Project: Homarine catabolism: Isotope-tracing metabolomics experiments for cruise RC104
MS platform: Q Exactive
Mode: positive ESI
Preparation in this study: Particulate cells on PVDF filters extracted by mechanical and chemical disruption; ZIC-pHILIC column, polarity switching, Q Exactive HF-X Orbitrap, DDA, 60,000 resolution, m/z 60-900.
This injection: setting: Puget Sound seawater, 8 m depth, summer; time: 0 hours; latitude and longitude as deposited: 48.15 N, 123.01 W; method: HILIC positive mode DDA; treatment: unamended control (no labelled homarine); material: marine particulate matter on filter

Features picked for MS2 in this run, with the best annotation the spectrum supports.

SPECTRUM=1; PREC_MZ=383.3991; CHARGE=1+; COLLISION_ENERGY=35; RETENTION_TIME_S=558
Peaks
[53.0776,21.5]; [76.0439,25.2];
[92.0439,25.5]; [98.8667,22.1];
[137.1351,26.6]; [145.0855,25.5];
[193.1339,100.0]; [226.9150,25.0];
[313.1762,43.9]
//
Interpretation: Unassigned.

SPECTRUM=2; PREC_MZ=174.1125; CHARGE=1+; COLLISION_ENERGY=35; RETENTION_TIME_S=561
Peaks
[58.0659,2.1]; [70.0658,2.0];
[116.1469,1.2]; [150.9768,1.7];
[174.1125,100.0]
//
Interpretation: Composition C8H16NO3+; not identified further.
Candidates, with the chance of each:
- 2-(3-oxobutylamino)butanoic acid, CCC(NCCC(C)=O)C(=O)O as [M+H]+ (0.06)
- dimethyl-(2-oxo-1,3-dioxolan-4-yl)-propylazanium, CCC[N+](C)(C)C1COC(=O)O1 as [M]+ (0.04)
- not listed (0.90)
Annotated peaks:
- 58.0659 = C3H8N+
- 70.0658 = C4H8N+
- 174.1125 = C8H16NO3+ (precursor)

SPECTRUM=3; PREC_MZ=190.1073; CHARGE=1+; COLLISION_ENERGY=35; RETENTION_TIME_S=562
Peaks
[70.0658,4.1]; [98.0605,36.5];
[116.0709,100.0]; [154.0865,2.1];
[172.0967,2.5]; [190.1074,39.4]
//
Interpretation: Composition C8H16NO4+; not identified further. Likely class: Carboxylic acids and derivatives.
Annotated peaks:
- 70.0658 = C4H8N+
- 98.0605 = C5H8NO+ loss of C3H8O3
- 116.0709 = C5H10NO2+ loss of C3H6O2
- 190.1074 = C8H16NO4+ (precursor)

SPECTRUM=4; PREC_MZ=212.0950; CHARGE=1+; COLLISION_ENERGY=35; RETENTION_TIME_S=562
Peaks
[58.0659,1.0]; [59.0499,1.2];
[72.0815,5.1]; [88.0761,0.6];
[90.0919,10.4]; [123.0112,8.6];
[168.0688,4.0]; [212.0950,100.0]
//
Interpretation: Composition C7H18NO4S+; not identified further. Likely class: Organic sulfonic acids and derivatives.
Annotated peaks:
- 58.0659 = C3H8N+
- 59.0499 = C3H7O+
- 72.0815 = C4H10N+
- 88.0761 = C4H10NO+
- 90.0919 = C4H12NO+
- 123.0112 = C3H7O3S+ loss of C4H11NO
- 168.0688 = C5H14NO3S+ loss of C2H4O
- 212.0950 = C7H18NO4S+ (precursor)

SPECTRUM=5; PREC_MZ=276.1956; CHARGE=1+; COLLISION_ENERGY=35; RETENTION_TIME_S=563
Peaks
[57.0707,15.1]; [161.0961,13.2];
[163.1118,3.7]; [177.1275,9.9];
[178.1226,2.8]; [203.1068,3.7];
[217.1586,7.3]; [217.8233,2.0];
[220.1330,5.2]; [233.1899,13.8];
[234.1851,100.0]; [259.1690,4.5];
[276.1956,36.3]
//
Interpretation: Composition C17H26NO2+; not identified further.
Candidates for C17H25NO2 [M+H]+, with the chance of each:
- CC(C)(C)c1cc(C2CC(=O)N2)cc(C(C)(C)C)c1O (in silico) (0.10)
- 3-(3,5-ditert-butyl-2-hydroxyphenyl)prop-2-enamide, CC(C)(C)c1cc(C=CC(N)=O)c(O)c(C(C)(C)C)c1 (0.03)
- not listed (0.87)
Annotated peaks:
- 57.0707 = C4H9+
- 161.0961 = C11H13O+
- 177.1275 = C12H17O+ loss of C5H9NO
- 217.1586 = C15H21O+ loss of C2H5NO
- 220.1330 = C13H18NO2+ loss of C4H8
- 233.1899 = C16H25O+ loss of HNCO
- 234.1851 = C15H24NO+ loss of C2H2O
- 259.1690 = C17H23O2+ loss of NH3
- 276.1956 = C17H26NO2+ (precursor)

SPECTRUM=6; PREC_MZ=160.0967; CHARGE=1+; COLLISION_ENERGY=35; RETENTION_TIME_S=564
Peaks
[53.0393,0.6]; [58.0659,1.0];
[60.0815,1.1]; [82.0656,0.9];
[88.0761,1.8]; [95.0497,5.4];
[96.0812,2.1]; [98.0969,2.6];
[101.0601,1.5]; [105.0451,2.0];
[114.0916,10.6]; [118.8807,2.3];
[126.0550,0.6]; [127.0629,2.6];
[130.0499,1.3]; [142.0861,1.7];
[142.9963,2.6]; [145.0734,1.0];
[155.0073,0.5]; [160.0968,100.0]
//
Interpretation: Ion C7H14NO3+, likely [M+H]+ of C7H13NO3; structure open. Likely class: Carboxylic acids and derivatives.
Candidates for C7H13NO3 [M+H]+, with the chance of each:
- Betonicine, C[N+]1(C)CC(O)CC1C(=O)[O-] (0.34)
- 4-hydroxy-1-methylpiperidine-2-carboxylic acid, CN1CCC(O)CC1C(=O)O (0.06)
- 1-ethyl-4-hydroxypyrrolidine-2-carboxylic acid, CCN1CC(O)CC1C(=O)O (0.04)
- not listed (0.56)
Annotated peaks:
- 53.0393 = C4H5+
- 58.0659 = C3H8N+
- 60.0815 = C3H10N+
- 82.0656 = C5H8N+ loss of C2H6O3
- 88.0761 = C4H10NO+ loss of C3H4O2
- 95.0497 = C6H7O+ loss of CH7NO2
- 96.0812 = C6H10N+ loss of CH2O2 + H2O
- 98.0969 = C6H12N+ loss of CH2O3
- 101.0601 = C5H9O2+ loss of C2H5NO
- 114.0916 = C6H12NO+ loss of CH2O2
- 126.0550 = C6H8NO2+ loss of CH6O
- 130.0499 = C5H8NO3+ loss of C2H6
- 142.0861 = C7H12NO2+ loss of H2O
- 160.0968 = C7H14NO3+ (precursor)

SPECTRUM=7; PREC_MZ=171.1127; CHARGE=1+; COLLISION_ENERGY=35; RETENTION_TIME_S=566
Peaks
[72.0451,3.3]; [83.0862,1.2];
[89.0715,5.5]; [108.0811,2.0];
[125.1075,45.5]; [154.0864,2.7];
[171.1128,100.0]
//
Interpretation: Ion C8H15N2O2+, likely [M+H]+ of C8H14N2O2; structure open. Likely class: Carboxylic acids and derivatives.
Annotated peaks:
- 72.0451 = C3H6NO+ loss of C5H9NO
- 89.0715 = C3H9N2O+ loss of C5H6O
- 108.0811 = C7H10N+ loss of CH5NO2
- 125.1075 = C7H13N2+ loss of CH2O2
- 154.0864 = C8H12NO2+ loss of NH3
- 171.1128 = C8H15N2O2+ (precursor)

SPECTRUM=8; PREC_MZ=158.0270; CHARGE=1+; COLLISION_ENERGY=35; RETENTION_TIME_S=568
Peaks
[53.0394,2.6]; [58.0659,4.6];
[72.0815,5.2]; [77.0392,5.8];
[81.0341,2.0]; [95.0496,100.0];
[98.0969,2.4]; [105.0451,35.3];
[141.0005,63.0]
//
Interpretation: Composition C6H8NO2S+; not identified further. Likely class: Benzene and substituted derivatives.
Annotated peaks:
- 58.0659 = C3H8N+ loss of C3O2S
- 77.0392 = C6H5+ loss of H3NO2S
- 95.0496 = C6H7O+ loss of HNOS
- 141.0005 = C6H5O2S+ loss of NH3

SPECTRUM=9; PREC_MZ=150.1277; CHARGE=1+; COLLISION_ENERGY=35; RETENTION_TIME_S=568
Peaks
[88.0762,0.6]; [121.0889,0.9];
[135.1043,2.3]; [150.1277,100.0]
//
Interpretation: Composition C10H16N+; not identified further.
Annotated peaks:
- 121.0889 = C8H11N+•
- 135.1043 = C9H13N+•
- 150.1277 = C10H16N+ (precursor)

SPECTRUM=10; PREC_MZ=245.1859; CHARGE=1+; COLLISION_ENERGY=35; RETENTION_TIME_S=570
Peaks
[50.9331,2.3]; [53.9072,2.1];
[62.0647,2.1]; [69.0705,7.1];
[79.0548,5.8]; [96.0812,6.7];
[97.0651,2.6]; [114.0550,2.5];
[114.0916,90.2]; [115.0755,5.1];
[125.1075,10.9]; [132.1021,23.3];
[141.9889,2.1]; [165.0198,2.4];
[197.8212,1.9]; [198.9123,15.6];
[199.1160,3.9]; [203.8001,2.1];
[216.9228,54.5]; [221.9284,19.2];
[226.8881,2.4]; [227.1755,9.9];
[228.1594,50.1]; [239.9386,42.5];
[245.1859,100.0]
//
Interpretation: Composition C12H25N2O3+; not identified further.
Candidates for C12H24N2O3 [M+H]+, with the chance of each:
- N-(6-aminohexanoyl)-6-aminohexanoic acid, NCCCCCC(=O)NCCCCCC(=O)O (0.44)
- not listed (0.56)
Annotated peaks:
- 69.0705 = C5H9+
- 79.0548 = C6H7+
- 96.0812 = C6H10N+
- 114.0916 = C6H12NO+
- 115.0755 = C6H11O2+
- 125.1075 = C7H13N2+
- 132.1021 = C6H14NO2+
- 227.1755 = C12H23N2O2+ loss of H2O
- 228.1594 = C12H22NO3+ loss of NH3
- 245.1859 = C12H25N2O3+ (precursor)

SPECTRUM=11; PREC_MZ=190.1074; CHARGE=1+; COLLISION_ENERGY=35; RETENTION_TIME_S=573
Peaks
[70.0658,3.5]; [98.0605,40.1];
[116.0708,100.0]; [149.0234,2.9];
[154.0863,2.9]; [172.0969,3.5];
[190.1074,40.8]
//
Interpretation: Composition C8H16NO4+; not identified further. Likely class: Carboxylic acids and derivatives.
Annotated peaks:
- 98.0605 = C5H8NO+ loss of C3H8O3
- 116.0708 = C5H10NO2+ loss of C3H6O2
- 190.1074 = C8H16NO4+ (precursor)

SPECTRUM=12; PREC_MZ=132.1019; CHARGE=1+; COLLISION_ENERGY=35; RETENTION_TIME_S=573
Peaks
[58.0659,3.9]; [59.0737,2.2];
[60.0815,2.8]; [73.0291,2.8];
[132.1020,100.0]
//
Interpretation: Composition C6H14NO2+; not identified further. Likely class: Organonitrogen compounds.
Candidates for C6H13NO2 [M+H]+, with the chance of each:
- Beta-alanine betaine, C[N+](C)(C)CCC(=O)[O-] (0.45)
- not listed (0.55)
Annotated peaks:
- 58.0659 = C3H8N+ loss of C3H6O2
- 60.0815 = C3H10N+ loss of C3H4O2
- 73.0291 = C3H5O2+ loss of C3H9N
- 132.1020 = C6H14NO2+ (precursor)

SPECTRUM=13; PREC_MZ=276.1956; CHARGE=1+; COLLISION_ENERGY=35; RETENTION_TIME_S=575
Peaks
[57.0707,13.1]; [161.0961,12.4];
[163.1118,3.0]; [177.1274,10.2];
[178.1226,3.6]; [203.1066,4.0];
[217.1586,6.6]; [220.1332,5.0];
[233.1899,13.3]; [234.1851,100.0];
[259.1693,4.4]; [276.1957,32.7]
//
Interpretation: Composition C17H26NO2+; not identified further.
Candidates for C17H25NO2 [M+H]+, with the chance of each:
- CC(C)(C)c1cc(C2CC(=O)N2)cc(C(C)(C)C)c1O (in silico) (0.10)
- 3-(3,5-ditert-butyl-2-hydroxyphenyl)prop-2-enamide, CC(C)(C)c1cc(C=CC(N)=O)c(O)c(C(C)(C)C)c1 (0.03)
- not listed (0.87)
Annotated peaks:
- 57.0707 = C4H9+
- 161.0961 = C11H13O+
- 177.1274 = C12H17O+ loss of C5H9NO
- 203.1066 = C13H15O2+ loss of C4H11N
- 217.1586 = C15H21O+ loss of C2H5NO
- 220.1332 = C13H18NO2+ loss of C4H8
- 233.1899 = C16H25O+ loss of HNCO
- 234.1851 = C15H24NO+ loss of C2H2O
- 259.1693 = C17H23O2+ loss of NH3
- 276.1957 = C17H26NO2+ (precursor)

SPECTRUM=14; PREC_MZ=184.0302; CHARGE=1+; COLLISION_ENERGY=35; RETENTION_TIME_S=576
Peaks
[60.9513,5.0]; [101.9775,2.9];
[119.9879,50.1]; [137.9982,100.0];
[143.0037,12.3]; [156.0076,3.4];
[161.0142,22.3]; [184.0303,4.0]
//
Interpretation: Unknown.

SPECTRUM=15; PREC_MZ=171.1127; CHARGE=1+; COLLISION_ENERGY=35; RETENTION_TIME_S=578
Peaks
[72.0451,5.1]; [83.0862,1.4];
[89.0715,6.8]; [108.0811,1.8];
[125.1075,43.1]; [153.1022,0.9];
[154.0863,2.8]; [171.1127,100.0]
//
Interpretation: Ion C8H15N2O2+, likely [M+H]+ of C8H14N2O2; structure open. Likely class: Carboxylic acids and derivatives.
Annotated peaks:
- 72.0451 = C3H6NO+ loss of C5H9NO
- 89.0715 = C3H9N2O+ loss of C5H6O
- 108.0811 = C7H10N+ loss of CH5NO2
- 125.1075 = C7H13N2+ loss of CH2O2
- 154.0863 = C8H12NO2+ loss of NH3
- 171.1127 = C8H15N2O2+ (precursor)

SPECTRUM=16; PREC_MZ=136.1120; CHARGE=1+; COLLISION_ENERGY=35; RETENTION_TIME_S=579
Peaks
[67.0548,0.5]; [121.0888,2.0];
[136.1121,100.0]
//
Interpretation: Composition C9H14N+; not identified further.
Annotated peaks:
- 67.0548 = C5H7+ loss of C4H7N
- 121.0888 = C8H11N+•
- 136.1121 = C9H14N+ (precursor)

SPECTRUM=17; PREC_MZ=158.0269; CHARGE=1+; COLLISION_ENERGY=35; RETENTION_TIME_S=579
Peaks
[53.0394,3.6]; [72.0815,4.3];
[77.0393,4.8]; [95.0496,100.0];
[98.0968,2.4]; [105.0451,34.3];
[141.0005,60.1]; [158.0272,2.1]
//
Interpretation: Composition C6H8NO2S+; not identified further. Likely class: Benzene and substituted derivatives.
Annotated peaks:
- 77.0393 = C6H5+ loss of H3NO2S
- 95.0496 = C6H7O+ loss of HNOS
- 141.0005 = C6H5O2S+ loss of NH3
- 158.0272 = C6H8NO2S+ (precursor)

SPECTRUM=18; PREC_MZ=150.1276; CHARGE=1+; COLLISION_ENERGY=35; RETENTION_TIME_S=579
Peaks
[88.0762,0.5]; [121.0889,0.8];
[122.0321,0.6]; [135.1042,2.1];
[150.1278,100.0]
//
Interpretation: Composition C10H16N+; not identified further.
Annotated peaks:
- 121.0889 = C8H11N+•
- 135.1042 = C9H13N+•
- 150.1278 = C10H16N+ (precursor)

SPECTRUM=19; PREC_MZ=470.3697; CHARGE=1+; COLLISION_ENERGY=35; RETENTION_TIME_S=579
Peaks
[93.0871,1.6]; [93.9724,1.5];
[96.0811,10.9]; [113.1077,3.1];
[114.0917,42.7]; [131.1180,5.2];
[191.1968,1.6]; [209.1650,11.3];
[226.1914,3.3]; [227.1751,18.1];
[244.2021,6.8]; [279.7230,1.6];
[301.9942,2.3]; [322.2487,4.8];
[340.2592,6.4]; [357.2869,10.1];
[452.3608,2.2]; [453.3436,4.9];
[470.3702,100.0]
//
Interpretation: Ion C24H48N5O4+, likely [M+H]+ of C24H47N5O4; structure open. Likely class: Carboxylic acids and derivatives.
Candidates, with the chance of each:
- NCCCCCC(=O)NCCCCCC(=O)NCCCCCC(=O)NCCCCCC(N)=O as [M+H]+ (in silico) (0.18)
- O=C1CCCCCNC(=O)CCCCCNC(=O)CCCCCNC(=O)CCCCCN1 as [M+NH4]+ (0.05)
- not listed (0.77)
Annotated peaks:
- 96.0811 = C6H10N+
- 113.1077 = C6H13N2+
- 114.0917 = C6H12NO+
- 131.1180 = C6H15N2O+
- 209.1650 = C12H21N2O+
- 226.1914 = C12H24N3O+
- 244.2021 = C12H26N3O2+
- 357.2869 = C18H37N4O3+
- 452.3608 = C24H46N5O3+ loss of H2O
- 453.3436 = C24H45N4O4+ loss of NH3
- 470.3702 = C24H48N5O4+ (precursor)

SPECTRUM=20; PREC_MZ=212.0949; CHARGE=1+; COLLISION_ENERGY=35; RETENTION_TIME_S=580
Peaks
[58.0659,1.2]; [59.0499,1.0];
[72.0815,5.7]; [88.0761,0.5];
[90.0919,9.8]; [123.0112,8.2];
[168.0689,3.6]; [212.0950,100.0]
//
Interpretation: Composition C7H18NO4S+; not identified further. Likely class: Organic sulfonic acids and derivatives.
Annotated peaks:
- 58.0659 = C3H8N+
- 59.0499 = C3H7O+
- 72.0815 = C4H10N+
- 88.0761 = C4H10NO+
- 90.0919 = C4H12NO+
- 123.0112 = C3H7O3S+ loss of C4H11NO
- 168.0689 = C5H14NO3S+ loss of C2H4O
- 212.0950 = C7H18NO4S+ (precursor)
